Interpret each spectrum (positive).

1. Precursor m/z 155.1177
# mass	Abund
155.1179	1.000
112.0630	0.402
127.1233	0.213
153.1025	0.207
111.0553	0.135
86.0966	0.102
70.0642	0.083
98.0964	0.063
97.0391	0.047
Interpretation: Ion C8H15N2O+, likely [M+H]+ of C8H14N2O; structure open. Retention time: 203 s.
Candidates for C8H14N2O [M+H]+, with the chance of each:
  2-butyl-1-methylimidazol-4-ol, CCCCc1nc(O)cn1C: 0.35
  1-methyl-2-(2-methylpropyl)imidazol-4-ol, CC(C)Cc1nc(O)cn1C: 0.13
  5-butyl-2-methyl-1H-imidazol-4-ol, CCCCc1[nH]c(C)nc1O: 0.05
  something else: 0.47

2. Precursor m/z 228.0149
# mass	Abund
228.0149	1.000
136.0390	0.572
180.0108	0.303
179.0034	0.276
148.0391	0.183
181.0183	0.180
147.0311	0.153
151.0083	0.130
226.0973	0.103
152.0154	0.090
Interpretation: Ion C9H10NO2S2+; neutral C9H9NO2S2, RDBE 6; structure open. Retention time: 401 s.

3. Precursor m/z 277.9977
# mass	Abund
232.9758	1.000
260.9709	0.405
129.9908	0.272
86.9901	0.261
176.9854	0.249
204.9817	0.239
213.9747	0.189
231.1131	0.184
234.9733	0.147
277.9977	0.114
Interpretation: Ion formula C9H12NO3S3+; adduct and structure open. Retention time: 309 s.

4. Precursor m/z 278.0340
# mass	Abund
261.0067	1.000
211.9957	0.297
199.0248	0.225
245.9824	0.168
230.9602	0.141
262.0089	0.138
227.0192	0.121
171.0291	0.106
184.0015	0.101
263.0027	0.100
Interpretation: Ion formula C10H16NO2S3+; adduct and structure open. This ion alone may not settle the call. Retention time: 275 s.

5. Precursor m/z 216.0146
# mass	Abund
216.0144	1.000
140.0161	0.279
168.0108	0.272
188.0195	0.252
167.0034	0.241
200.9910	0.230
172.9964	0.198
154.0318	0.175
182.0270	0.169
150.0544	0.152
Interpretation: Ion C8H10NO2S2+, likely [M+H]+ of C8H9NO2S2; structure open. Likely class: Organooxygen compounds. Retention time: 302 s.
Candidates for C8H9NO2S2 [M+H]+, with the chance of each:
  CSC1=CC(=O)C(N)=C(SC)C1=O (in silico): 0.08
  CSC1=C(SC)C(=O)C(N)=CC1=O (in silico): 0.07
  something else: 0.85

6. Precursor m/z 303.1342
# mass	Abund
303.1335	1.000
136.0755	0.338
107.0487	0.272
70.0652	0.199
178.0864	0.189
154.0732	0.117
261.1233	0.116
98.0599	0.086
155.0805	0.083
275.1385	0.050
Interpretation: Ion C16H19N2O4+, likely [M+H]+ of C16H18N2O4; structure open. Likely class: Carboxylic acids and derivatives. Retention time: 281 s.
Candidates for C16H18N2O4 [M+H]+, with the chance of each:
  CC(=O)Oc1ccc(CC2NC(=O)C3CCCN3C2=O)cc1 (in silico): 0.22
  something else: 0.78

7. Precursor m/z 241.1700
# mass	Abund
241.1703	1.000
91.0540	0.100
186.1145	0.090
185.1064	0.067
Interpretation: Ion formula C16H21N2+; adduct and structure open. Retention time: 364 s.

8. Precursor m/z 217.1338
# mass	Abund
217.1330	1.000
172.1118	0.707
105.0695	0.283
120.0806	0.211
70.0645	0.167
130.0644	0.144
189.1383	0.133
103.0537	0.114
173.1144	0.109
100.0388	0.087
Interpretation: Ion formula C13H17N2O+; adduct and structure open. May be an in-source fragment. Retention time: 275 s.

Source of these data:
Organism or sample type: Burkholderia
Mass spectrometer: impact
Strain: Burkholderia cenocepacia K56-2
Extract: ethyl acetate
Genotype: hmgA variant
Medium: LB
Data set: Burkholderia trimethoprim LB
Accession: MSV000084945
